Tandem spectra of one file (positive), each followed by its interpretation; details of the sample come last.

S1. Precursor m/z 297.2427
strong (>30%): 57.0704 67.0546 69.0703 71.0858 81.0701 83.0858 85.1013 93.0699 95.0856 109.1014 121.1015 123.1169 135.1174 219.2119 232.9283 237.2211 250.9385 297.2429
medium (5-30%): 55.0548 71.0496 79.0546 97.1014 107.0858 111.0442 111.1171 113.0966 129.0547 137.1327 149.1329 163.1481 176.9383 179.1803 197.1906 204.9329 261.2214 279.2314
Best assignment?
Composition C18H33O3+; not identified further. Confidence 1.00. It comes off at 7.3 min.
Peaks: 55.0548 C4H7+ | 57.0704 C4H9+ | 67.0546 C5H7+ | 69.0703 C5H9+ | 71.0496 C4H7O+ | 71.0858 C5H11+ | 79.0546 C6H7+ | 81.0701 C6H9+ | 83.0858 C6H11+ | 85.1013 C6H13+ | 93.0699 C7H9+ | 95.0856 C7H11+ | 97.1014 C7H13+ | 107.0858 C8H11+ | 109.1014 C8H13+ | 111.0442 C6H7O2+ | 111.1171 C8H15+ | 113.0966 C7H13O+ | 121.1015 C9H13+ | 123.1169 C9H15+ | 129.0547 C6H9O3+ | 135.1174 C10H15+ | 137.1327 C10H17+ | 149.1329 C11H17+ | 163.1481 C12H19+ | 179.1803 C13H23+ | 197.1906 C13H25O+ | 219.2119 C16H27+ (loss of C2H6O3) | 237.2211 C16H29O+ (loss of C2H4O2) | 261.2214 C18H29O+ (loss of 2 H2O) | 279.2314 C18H31O2+ (loss of H2O) | 297.2429 C18H33O3+ precursor

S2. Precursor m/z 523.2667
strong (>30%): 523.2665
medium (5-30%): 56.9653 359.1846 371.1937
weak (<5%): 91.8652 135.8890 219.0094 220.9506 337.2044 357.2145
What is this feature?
Unknown. It comes off at 6.9 min.

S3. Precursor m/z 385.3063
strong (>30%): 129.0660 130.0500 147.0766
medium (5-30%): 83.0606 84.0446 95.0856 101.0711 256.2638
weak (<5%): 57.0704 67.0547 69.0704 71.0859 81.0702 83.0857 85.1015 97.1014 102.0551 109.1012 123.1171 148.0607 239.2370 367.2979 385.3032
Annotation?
Gln-C16:0, C21H40N2O4, [M+H]+, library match (level 2). SMILES CCCCCCCCCCCCCCCC(=O)NC(CCC(N)=O)C(=O)O Branching and double-bond position are not determined by this spectrum. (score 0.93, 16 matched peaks). It comes off at 6.7 min.
Peaks: 81.0702 C6H9+ | 83.0606 C4H7N2+ | 83.0857 C6H11+ | 84.0446 C4H6NO+ | 85.1015 C6H13+ | 95.0856 C7H11+ | 97.1014 C7H13+ | 101.0711 C4H9N2O+ | 102.0551 C4H8NO2+ | 109.1012 C8H13+ | 123.1171 C9H15+ | 129.0660 C5H9N2O2+ | 130.0500 C5H8NO3+ | 147.0766 C5H11N2O3+ | 239.2370 C16H31O+ | 256.2638 C16H34NO+ | 385.3032 C21H41N2O4+ precursor

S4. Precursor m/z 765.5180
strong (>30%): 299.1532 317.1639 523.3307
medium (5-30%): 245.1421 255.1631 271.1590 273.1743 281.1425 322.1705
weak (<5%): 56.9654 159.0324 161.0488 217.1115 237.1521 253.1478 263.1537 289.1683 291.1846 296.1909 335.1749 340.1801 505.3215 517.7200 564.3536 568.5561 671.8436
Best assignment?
Unassigned. It comes off at 6.3 min.

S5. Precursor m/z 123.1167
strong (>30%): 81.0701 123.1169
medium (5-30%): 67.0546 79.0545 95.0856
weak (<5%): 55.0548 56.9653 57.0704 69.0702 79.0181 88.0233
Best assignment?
Composition C9H15+; not identified further. Confidence 1.00. It comes off at 6.2 min.
Peaks: 67.0546 C5H7+ (loss of C4H8) | 79.0545 C6H7+ (loss of C3H8) | 81.0701 C6H9+ (loss of C3H6) | 95.0856 C7H11+ (loss of C2H4) | 123.1169 C9H15+ precursor

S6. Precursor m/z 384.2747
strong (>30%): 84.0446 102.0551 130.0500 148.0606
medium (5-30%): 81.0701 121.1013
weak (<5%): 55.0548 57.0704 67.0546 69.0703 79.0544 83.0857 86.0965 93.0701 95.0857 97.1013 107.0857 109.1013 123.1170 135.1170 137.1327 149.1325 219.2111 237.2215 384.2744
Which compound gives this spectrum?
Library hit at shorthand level: FA 16:1 amide of glutamic acid | C21H37NO5 | [M+H]+. Double-bond position and branching are not determined. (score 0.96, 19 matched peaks). It comes off at 6.5 min.
Peaks: 79.0544 C6H7+ | 81.0701 C6H9+ | 83.0857 C6H11+ | 84.0446 C4H6NO+ | 93.0701 C7H9+ | 95.0857 C7H11+ | 97.1013 C7H13+ | 102.0551 C4H8NO2+ | 107.0857 C8H11+ | 109.1013 C8H13+ | 121.1013 C9H13+ | 123.1170 C9H15+ | 130.0500 C5H8NO3+ | 135.1170 C10H15+ | 137.1327 C10H17+ | 148.0606 C5H10NO4+ | 149.1325 C11H17+ | 219.2111 C16H27+ | 237.2215 C16H29O+ | 384.2744 C21H38NO5+ precursor

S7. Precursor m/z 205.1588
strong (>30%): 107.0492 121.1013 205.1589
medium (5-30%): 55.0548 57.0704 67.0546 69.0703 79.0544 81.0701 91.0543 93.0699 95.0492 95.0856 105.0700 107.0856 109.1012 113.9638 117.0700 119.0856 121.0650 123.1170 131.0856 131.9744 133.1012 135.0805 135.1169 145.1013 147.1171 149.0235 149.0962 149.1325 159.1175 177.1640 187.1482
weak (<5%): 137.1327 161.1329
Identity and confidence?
Composition C14H21O+; not identified further. Confidence 1.00. It comes off at 6.7 min.
Peaks: 55.0548 C4H7+ | 57.0704 C4H9+ | 67.0546 C5H7+ | 69.0703 C5H9+ | 79.0544 C6H7+ | 81.0701 C6H9+ | 91.0543 C7H7+ | 93.0699 C7H9+ | 95.0492 C6H7O+ | 95.0856 C7H11+ | 105.0700 C8H9+ | 107.0492 C7H7O+ (loss of C7H14) | 107.0856 C8H11+ (loss of C6H10O) | 109.1012 C8H13+ (loss of C6H8O) | 117.0700 C9H9+ (loss of C5H12O) | 119.0856 C9H11+ (loss of C5H10O) | 121.0650 C8H9O+ (loss of C6H12) | 121.1013 C9H13+ (loss of C5H8O) | 123.1170 C9H15+ (loss of C5H6O) | 131.0856 C10H11+ (loss of C4H10O) | 133.1012 C10H13+ (loss of C4H8O) | 135.0805 C9H11O+ (loss of C5H10) | 135.1169 C10H15+ (loss of C4H6O) | 137.1327 C10H17+ (loss of C4H4O) | 145.1013 C11H13+ (loss of C3H8O) | 147.1171 C11H15+ (loss of C3H6O) | 149.0962 C10H13O+ (loss of C4H8) | 149.1325 C11H17+ (loss of C3H4O) | 159.1175 C12H15+ (loss of C2H6O) | 161.1329 C12H17+ (loss of C2H4O) | 177.1640 C13H21+ (loss of CO) | 187.1482 C14H19+ (loss of H2O) | 205.1589 C14H21O+ precursor

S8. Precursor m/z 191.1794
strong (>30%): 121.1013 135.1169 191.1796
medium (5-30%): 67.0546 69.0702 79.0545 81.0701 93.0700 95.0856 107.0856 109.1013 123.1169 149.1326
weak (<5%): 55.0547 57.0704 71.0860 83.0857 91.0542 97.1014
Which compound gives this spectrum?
Composition C14H23+; not identified further. Confidence 1.00. It comes off at 6.7 min.
Peaks: 67.0546 C5H7+ | 69.0702 C5H9+ | 79.0545 C6H7+ | 81.0701 C6H9+ | 93.0700 C7H9+ (loss of C7H14) | 95.0856 C7H11+ (loss of C7H12) | 107.0856 C8H11+ (loss of C6H12) | 109.1013 C8H13+ (loss of C6H10) | 121.1013 C9H13+ (loss of C5H10) | 123.1169 C9H15+ (loss of C5H8) | 135.1169 C10H15+ (loss of C4H8) | 149.1326 C11H17+ (loss of C3H6) | 191.1796 C14H23+ precursor

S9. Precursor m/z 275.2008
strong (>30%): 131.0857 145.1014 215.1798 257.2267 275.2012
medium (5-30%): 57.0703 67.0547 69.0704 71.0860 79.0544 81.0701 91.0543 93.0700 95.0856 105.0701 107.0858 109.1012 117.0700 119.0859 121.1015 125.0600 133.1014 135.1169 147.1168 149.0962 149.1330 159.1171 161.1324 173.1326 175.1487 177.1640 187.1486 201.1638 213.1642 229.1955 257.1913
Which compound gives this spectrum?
Composition C18H27O2+; not identified further. Confidence 1.00. It comes off at 6.7 min.
Peaks: 57.0703 C4H9+ | 67.0547 C5H7+ | 69.0704 C5H9+ | 71.0860 C5H11+ | 79.0544 C6H7+ | 81.0701 C6H9+ | 91.0543 C7H7+ | 93.0700 C7H9+ | 95.0856 C7H11+ | 105.0701 C8H9+ | 107.0858 C8H11+ | 109.1012 C8H13+ | 117.0700 C9H9+ | 119.0859 C9H11+ | 121.1015 C9H13+ | 125.0600 C7H9O2+ | 131.0857 C10H11+ | 133.1014 C10H13+ | 135.1169 C10H15+ | 145.1014 C11H13+ | 147.1168 C11H15+ | 149.0962 C10H13O+ | 149.1330 C11H17+ | 159.1171 C12H15+ | 161.1324 C12H17+ | 173.1326 C13H17+ | 175.1487 C13H19+ | 177.1640 C13H21+ (loss of C5H6O2) | 187.1486 C14H19+ (loss of C4H8O2) | 201.1638 C15H21+ (loss of C3H6O2) | 213.1642 C16H21+ (loss of C2H6O2) | 215.1798 C16H23+ (loss of C2H4O2) | 229.1955 C17H25+ (loss of CH2O2) | 257.1913 C18H25O+ (loss of H2O) | 275.2012 C18H27O2+ precursor

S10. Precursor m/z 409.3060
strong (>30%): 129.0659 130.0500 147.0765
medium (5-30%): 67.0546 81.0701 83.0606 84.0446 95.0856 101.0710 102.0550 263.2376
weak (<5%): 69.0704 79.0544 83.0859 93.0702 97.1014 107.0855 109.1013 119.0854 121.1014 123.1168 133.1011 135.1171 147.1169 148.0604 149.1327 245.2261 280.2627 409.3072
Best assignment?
Ion C23H41N2O4+, likely [M+H]+ of C23H40N2O4; structure open. Likely class: Carboxylic acids and derivatives. Confidence 0.93. It comes off at 6.4 min.
Peaks: 67.0546 C5H7+ | 81.0701 C6H9+ | 83.0606 C4H7N2+ | 84.0446 C4H6NO+ | 95.0856 C7H11+ | 101.0710 C4H9N2O+ | 102.0550 C4H8NO2+ | 109.1013 C8H13+ | 129.0659 C5H9N2O2+ | 130.0500 C5H8NO3+ | 147.0765 C5H11N2O3+ | 148.0604 C5H10NO4+ | 263.2376 C18H31O+ | 409.3072 C23H41N2O4+ precursor

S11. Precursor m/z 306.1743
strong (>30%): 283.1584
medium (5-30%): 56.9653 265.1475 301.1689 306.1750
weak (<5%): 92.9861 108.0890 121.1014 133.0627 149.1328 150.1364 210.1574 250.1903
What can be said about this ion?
Unassigned. It comes off at 7.0 min.

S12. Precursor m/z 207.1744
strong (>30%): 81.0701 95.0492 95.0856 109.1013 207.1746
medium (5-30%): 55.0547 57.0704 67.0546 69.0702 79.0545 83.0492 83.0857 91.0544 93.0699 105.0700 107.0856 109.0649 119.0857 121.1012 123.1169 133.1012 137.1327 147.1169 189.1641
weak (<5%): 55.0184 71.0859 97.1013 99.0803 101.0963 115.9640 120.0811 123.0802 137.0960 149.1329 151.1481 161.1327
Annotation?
Composition C14H23O+; not identified further. Confidence 1.00. It comes off at 6.2 min.
Peaks: 55.0547 C4H7+ | 57.0704 C4H9+ | 67.0546 C5H7+ | 69.0702 C5H9+ | 79.0545 C6H7+ | 81.0701 C6H9+ | 83.0492 C5H7O+ | 83.0857 C6H11+ | 91.0544 C7H7+ | 93.0699 C7H9+ | 95.0492 C6H7O+ | 95.0856 C7H11+ | 105.0700 C8H9+ | 107.0856 C8H11+ | 109.0649 C7H9O+ (loss of C7H14) | 109.1013 C8H13+ (loss of C6H10O) | 119.0857 C9H11+ (loss of C5H12O) | 121.1012 C9H13+ (loss of C5H10O) | 123.1169 C9H15+ (loss of C5H8O) | 133.1012 C10H13+ (loss of C4H10O) | 137.1327 C10H17+ (loss of C4H6O) | 147.1169 C11H15+ (loss of C3H8O) | 151.1481 C11H19+ (loss of C3H4O) | 189.1641 C14H21+ (loss of H2O) | 207.1746 C14H23O+ precursor

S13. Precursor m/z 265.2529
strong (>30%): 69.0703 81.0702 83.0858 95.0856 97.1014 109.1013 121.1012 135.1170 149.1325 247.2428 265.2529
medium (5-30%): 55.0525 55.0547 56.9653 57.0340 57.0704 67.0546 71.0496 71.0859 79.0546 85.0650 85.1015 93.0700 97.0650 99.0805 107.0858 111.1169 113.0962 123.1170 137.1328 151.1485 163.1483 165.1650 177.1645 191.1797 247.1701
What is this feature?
C18H34O2, seen as [M+H-H2O]+: FA 18:1. The chain is known only by its carbons and double bonds. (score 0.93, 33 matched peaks). It comes off at 6.9 min.
Peaks: 55.0547 C4H7+ | 57.0340 C3H5O+ | 57.0704 C4H9+ | 67.0546 C5H7+ | 69.0703 C5H9+ | 71.0496 C4H7O+ | 71.0859 C5H11+ | 79.0546 C6H7+ | 81.0702 C6H9+ | 83.0858 C6H11+ | 85.0650 C5H9O+ | 85.1015 C6H13+ | 93.0700 C7H9+ | 95.0856 C7H11+ | 97.0650 C6H9O+ | 97.1014 C7H13+ | 99.0805 C6H11O+ | 107.0858 C8H11+ | 109.1013 C8H13+ | 111.1169 C8H15+ | 121.1012 C9H13+ | 123.1170 C9H15+ | 135.1170 C10H15+ | 137.1328 C10H17+ | 149.1325 C11H17+ | 151.1485 C11H19+ | 163.1483 C12H19+ | 177.1645 C13H21+ (loss of C5H12O) | 191.1797 C14H23+ (loss of C4H10O) | 247.2428 C18H31+ (loss of H2O) | 265.2529 C18H33O+ precursor

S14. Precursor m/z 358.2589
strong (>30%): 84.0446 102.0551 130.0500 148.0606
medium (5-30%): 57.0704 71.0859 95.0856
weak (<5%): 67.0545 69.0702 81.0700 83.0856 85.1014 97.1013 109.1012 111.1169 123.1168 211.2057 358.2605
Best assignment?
[M+H]+ of C19H35NO5; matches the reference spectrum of CCCCCCCCCCCCCC(=O)NC(CCC(=O)O)C(=O)O. Branching and double-bond position are not determined by this spectrum. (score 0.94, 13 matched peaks). It comes off at 6.3 min.
Peaks: 81.0700 C6H9+ | 83.0856 C6H11+ | 84.0446 C4H6NO+ | 85.1014 C6H13+ | 95.0856 C7H11+ | 97.1013 C7H13+ | 102.0551 C4H8NO2+ | 109.1012 C8H13+ | 111.1169 C8H15+ | 123.1168 C9H15+ | 130.0500 C5H8NO3+ | 148.0606 C5H10NO4+ | 211.2057 C14H27O+ | 358.2605 C19H36NO5+ precursor

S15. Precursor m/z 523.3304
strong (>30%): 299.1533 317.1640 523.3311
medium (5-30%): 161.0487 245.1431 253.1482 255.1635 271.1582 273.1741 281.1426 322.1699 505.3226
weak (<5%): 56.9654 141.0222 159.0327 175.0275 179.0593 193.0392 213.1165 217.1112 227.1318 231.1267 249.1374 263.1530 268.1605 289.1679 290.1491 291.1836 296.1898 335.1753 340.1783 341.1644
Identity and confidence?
Unknown. It comes off at 6.3 min.

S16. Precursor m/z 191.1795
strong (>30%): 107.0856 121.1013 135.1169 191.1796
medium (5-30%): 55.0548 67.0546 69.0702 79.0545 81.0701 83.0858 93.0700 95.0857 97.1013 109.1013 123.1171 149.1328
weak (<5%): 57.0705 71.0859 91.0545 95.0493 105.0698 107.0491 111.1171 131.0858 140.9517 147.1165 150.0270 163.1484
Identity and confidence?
Composition C14H23+; not identified further. Confidence 1.00. It comes off at 7.0 min.
Peaks: 55.0548 C4H7+ | 57.0705 C4H9+ | 67.0546 C5H7+ | 69.0702 C5H9+ | 79.0545 C6H7+ | 81.0701 C6H9+ | 83.0858 C6H11+ | 93.0700 C7H9+ (loss of C7H14) | 95.0857 C7H11+ (loss of C7H12) | 97.1013 C7H13+ (loss of C7H10) | 107.0856 C8H11+ (loss of C6H12) | 109.1013 C8H13+ (loss of C6H10) | 121.1013 C9H13+ (loss of C5H10) | 123.1171 C9H15+ (loss of C5H8) | 135.1169 C10H15+ (loss of C4H8) | 149.1328 C11H17+ (loss of C3H6) | 163.1484 C12H19+ (loss of C2H4) | 191.1796 C14H23+ precursor

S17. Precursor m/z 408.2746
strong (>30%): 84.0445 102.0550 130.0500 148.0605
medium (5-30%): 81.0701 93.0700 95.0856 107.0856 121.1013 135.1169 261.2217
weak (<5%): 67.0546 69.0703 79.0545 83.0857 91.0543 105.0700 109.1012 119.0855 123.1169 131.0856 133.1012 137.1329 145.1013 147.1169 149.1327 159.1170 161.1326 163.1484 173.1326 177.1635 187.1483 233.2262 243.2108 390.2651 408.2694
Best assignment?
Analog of FA 19:2 amide of glutamic acid; mass difference -16.0313, -CH4. Likely C23H37NO5, observed as [M+H]+. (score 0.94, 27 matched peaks). It comes off at 6.3 min.
Peaks: 67.0546 C5H7+ | 69.0703 C5H9+ | 79.0545 C6H7+ | 81.0701 C6H9+ | 83.0857 C6H11+ | 84.0445 C4H6NO+ | 91.0543 C7H7+ | 93.0700 C7H9+ | 95.0856 C7H11+ | 102.0550 C4H8NO2+ | 105.0700 C8H9+ | 107.0856 C8H11+ | 109.1012 C8H13+ | 119.0855 C9H11+ | 121.1013 C9H13+ | 123.1169 C9H15+ | 130.0500 C5H8NO3+ | 131.0856 C10H11+ | 133.1012 C10H13+ | 135.1169 C10H15+ | 137.1329 C10H17+ | 145.1013 C11H13+ | 147.1169 C11H15+ | 148.0605 C5H10NO4+ | 149.1327 C11H17+ | 159.1170 C12H15+ | 161.1326 C12H17+ | 163.1484 C12H19+ | 177.1635 C13H21+ | 187.1483 C14H19+ | 243.2108 C18H27+ | 261.2217 C18H29O+

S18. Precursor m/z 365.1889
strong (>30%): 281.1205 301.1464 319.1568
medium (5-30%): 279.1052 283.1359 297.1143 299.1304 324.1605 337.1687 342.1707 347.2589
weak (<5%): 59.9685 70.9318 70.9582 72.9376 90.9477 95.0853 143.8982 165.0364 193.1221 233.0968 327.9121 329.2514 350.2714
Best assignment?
No annotation. It comes off at 7.5 min.

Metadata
Organism listed for the study: Bacteria
Acquired on: Q Exactive
Study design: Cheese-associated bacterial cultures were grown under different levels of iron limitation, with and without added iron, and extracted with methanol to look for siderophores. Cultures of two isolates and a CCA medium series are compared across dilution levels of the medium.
Strain: JB182
Treatment: iron added
Dataset: Cheese culture extracts 20190516
Tags: cheese, bacteria, siderophore
